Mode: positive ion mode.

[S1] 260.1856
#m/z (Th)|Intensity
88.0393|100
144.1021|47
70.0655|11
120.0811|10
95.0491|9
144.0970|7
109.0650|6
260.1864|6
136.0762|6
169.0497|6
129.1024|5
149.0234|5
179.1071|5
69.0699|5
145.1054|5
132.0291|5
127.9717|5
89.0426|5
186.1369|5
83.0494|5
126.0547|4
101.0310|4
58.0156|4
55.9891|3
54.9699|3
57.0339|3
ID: The ion is C13H26NO4+. Confidence 0.94. Retention 1.6 min.
Assigned peaks: m/z 260.1864 precursor; m/z 179.1071 C11H15O2+ loss of C2H11NO2; m/z 144.1021 C7H14NO2+; m/z 136.0762 C8H10NO+; m/z 132.0291 C4H6NO4+; m/z 126.0547 C6H8NO2+; m/z 120.0811 C8H10N+; m/z 109.0650 C7H9O+; m/z 95.0491 C6H7O+; m/z 88.0393 C3H6NO2+; m/z 83.0494 C5H7O+; m/z 70.0655 C4H8N+; m/z 69.0699 C5H9+
